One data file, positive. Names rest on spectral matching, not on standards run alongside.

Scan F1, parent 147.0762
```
mz: 58.995, int: 3
mz: 60.081, int: 3
mz: 74.024, int: 2
mz: 84.044, int: 100 [C4H6NO+ (CH5NO2 lost)]
mz: 84.081, int: 22
mz: 85.011, int: 5
mz: 85.048, int: 2
mz: 86.990, int: 3
mz: 87.044, int: 6
mz: 101.071, int: 6 [C4H9N2O+ (CH2O2 lost)]
mz: 102.037, int: 4
mz: 102.055, int: 7 [C4H8NO2+ (CH3NO lost)]
mz: 105.000, int: 3
mz: 119.049, int: 2
mz: 130.050, int: 75 [C5H8NO3+ (NH3 lost)]
mz: 130.086, int: 8
mz: 131.016, int: 4
mz: 131.053, int: 2
mz: 147.076, int: 5 [C5H11N2O3+ precursor]
```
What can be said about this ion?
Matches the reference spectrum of Glutamine. Formula C5H10N2O3, ion [M+H]+, structure NC(=O)CCC(N)C(=O)O. Compound class: Organic acids and derivatives / Carboxylic acids and derivatives. Eluted at 0.3 min.

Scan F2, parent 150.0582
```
mz: 56.050, int: 85 [C3H6N+ (C2H6O2S lost)]
mz: 61.011, int: 34 [C2H5S+ (C3H7NO2 lost)]
mz: 62.982, int: 2
mz: 74.024, int: 5 [C2H4NO2+ (C3H8S lost)]
mz: 74.060, int: 9 [C3H8NO+ (C2H4OS lost)]
mz: 82.945, int: 3
mz: 84.044, int: 2 [C4H6NO+ (CH6OS lost)]
mz: 85.028, int: 3 [C4H5O2+ (CH7NS lost)]
mz: 86.060, int: 5
mz: 87.026, int: 11 [C4H7S+ (CH5NO2 lost)]
mz: 100.024, int: 2
mz: 102.055, int: 28 [C4H8NO2+ (CH4S lost)]
mz: 104.053, int: 100 [C4H10NS+ (CH2O2 lost)]
mz: 105.056, int: 3
mz: 120.003, int: 3
mz: 128.019, int: 4
mz: 133.032, int: 69 [C5H9O2S+ (NH3 lost)]
mz: 134.035, int: 2
mz: 150.058, int: 9 [C5H12NO2S+ precursor]
```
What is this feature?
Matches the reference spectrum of Methionine. Formula C5H11NO2S, ion [M+H]+, structure C(CC(N)C(=O)O)SC. Class: Organic acids and derivatives > Carboxylic acids and derivatives. Eluted at 0.3 min.

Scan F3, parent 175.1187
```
mz: 60.056, int: 71
mz: 70.065, int: 100 [C4H8N+]
mz: 72.081, int: 5 [C4H10N+]
mz: 84.081, int: 2
mz: 112.087, int: 9 [C5H10N3+ (CH5NO2 lost)]
mz: 114.102, int: 2 [C5H12N3+ (CH3NO2 lost)]
mz: 115.087, int: 3 [C5H11N2O+ (CH4N2O lost)]
mz: 116.070, int: 69 [C5H10NO2+ (CH5N3 lost)]
mz: 130.097, int: 27 [C5H12N3O+ (CH3NO lost)]
mz: 132.021, int: 2
mz: 134.019, int: 4
mz: 157.108, int: 5 [C6H13N4O+ (H2O lost)]
mz: 158.092, int: 22 [C6H12N3O2+ (NH3 lost)]
mz: 175.119, int: 88 [C6H15N4O2+ precursor]
```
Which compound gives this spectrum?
[M+H]+ of Arginine (C6H14N4O2); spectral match. N=C(N)NCCCC(N)C(=O)O. Class: Organic acids and derivatives / Carboxylic acids and derivatives. Eluted at 0.2 min.

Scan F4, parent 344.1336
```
mz: 80.948, int: 14
mz: 85.028, int: 10 [C4H5O2+]
mz: 96.922, int: 6
mz: 97.028, int: 5 [C5H5O2+]
mz: 107.049, int: 5 [C7H7O+]
mz: 110.060, int: 4 [C6H8NO+]
mz: 119.049, int: 5 [C8H7O+]
mz: 123.044, int: 11 [C7H7O2+]
mz: 136.076, int: 25 [C8H10NO+]
mz: 147.044, int: 8 [C9H7O2+]
mz: 152.071, int: 100 [C8H10NO2+]
mz: 164.920, int: 26
mz: 165.055, int: 43 [C9H9O3+]
mz: 176.066, int: 18
mz: 178.086, int: 14 [C10H12NO2+]
mz: 182.081, int: 33 [C9H12NO3+]
mz: 191.041, int: 7
mz: 224.092, int: 12 [C11H14NO4+]
mz: 226.045, int: 27
mz: 280.117, int: 8 [C14H18NO5+ (CH2O2 + H2O lost)]
mz: 308.112, int: 14 [C15H18NO6+ (2 H2O lost)]
mz: 326.122, int: 8 [C15H20NO7+ (H2O lost)]
```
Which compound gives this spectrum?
Ion C15H22NO8+, likely [M+H]+ of C15H21NO8; structure open. Likely class: Carboxylic acids and derivatives. (p = 0.93). Eluted at 0.4 min.
Candidates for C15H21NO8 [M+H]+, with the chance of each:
  O=C(O)C(Cc1ccc(O)cc1)NC1OC(CO)C(O)C(O)C1O 0.29
  O=CC(NC(Cc1ccc(O)cc1)C(=O)O)C(O)C(O)C(O)CO (in silico) 0.05
  N-(1-deoxy-fructopyranos-1-yl)-tyrosine betaine, O=C(O)C(Cc1ccc(O)cc1)NCC1(O)OCC(O)C(O)C1O 0.05
  O=C(O)C(Cc1ccc(O)cc1)NC1(CO)OC(CO)C(O)C1O 0.03
  not listed 0.58

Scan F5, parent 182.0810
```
mz: 91.054, int: 8 [C7H7+ (C2H5NO3 lost)]
mz: 95.049, int: 3 [C6H7O+ (C3H5NO2 lost)]
mz: 119.049, int: 23 [C8H7O+ (CH5NO2 lost)]
mz: 123.044, int: 38 [C7H7O2+ (C2H5NO lost)]
mz: 136.076, int: 100 [C8H10NO+ (CH2O2 lost)]
mz: 137.079, int: 5
mz: 147.044, int: 19 [C9H7O2+ (H2O + NH3 lost)]
mz: 165.055, int: 40 [C9H9O3+ (NH3 lost)]
mz: 166.058, int: 2
mz: 182.081, int: 4 [C9H12NO3+ precursor]
```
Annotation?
Putatively Tyrosine (C9H11NO3, [M+H]+): NC(Cc1ccc(O)cc1)C(=O)O. Compound class: Organic acids and derivatives / Carboxylic acids and derivatives. Possibly an in-source product of F4. Eluted at 0.3 min.

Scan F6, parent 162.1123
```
mz: 60.081, int: 18 [C3H10N+]
mz: 85.028, int: 6 [C4H5O2+ (C3H11NO lost)]
mz: 102.091, int: 7 [C5H12NO+ (C2H4O2 lost)]
mz: 103.039, int: 28 [C4H7O3+ (C3H9N lost)]
mz: 104.042, int: 1
mz: 162.112, int: 100 [C7H16NO3+ precursor]
```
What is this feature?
Composition C7H16NO3+; not identified further. (p = 1.00). Eluted at 0.2 min.

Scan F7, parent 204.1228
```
mz: 60.081, int: 16 [C3H10N+]
mz: 85.028, int: 100 [C4H5O2+]
mz: 144.102, int: 4
mz: 145.049, int: 15 [C6H9O4+ (C3H9N lost)]
mz: 204.123, int: 38 [C9H18NO4+ precursor]
```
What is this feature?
Composition C9H18NO4+; not identified further. Likely class: Carboxylic acids and derivatives. (p = 1.00). Eluted at 0.3 min.

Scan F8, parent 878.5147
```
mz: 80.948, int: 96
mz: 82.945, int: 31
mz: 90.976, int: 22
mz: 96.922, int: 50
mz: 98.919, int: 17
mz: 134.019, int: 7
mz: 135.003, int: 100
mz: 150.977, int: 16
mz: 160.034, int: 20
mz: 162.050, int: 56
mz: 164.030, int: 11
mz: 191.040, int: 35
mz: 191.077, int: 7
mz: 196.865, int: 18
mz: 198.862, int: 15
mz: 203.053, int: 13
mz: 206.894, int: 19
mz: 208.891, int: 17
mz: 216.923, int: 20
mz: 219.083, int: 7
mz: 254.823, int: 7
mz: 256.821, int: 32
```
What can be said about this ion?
No annotation. Eluted at 0.3 min.

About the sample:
Source: Homo sapiens
MS platform: Q Exactive
Study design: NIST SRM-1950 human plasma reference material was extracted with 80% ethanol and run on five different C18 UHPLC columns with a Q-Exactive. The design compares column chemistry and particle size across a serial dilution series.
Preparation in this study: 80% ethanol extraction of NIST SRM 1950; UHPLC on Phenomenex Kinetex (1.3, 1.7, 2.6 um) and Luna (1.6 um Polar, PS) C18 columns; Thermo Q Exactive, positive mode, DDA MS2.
Sample metadata: extract: 80% ethanol; material: serum (NIST SRM 1950); method: Kinetex 1.3 um C18; dose: dilution factor 1
Dataset: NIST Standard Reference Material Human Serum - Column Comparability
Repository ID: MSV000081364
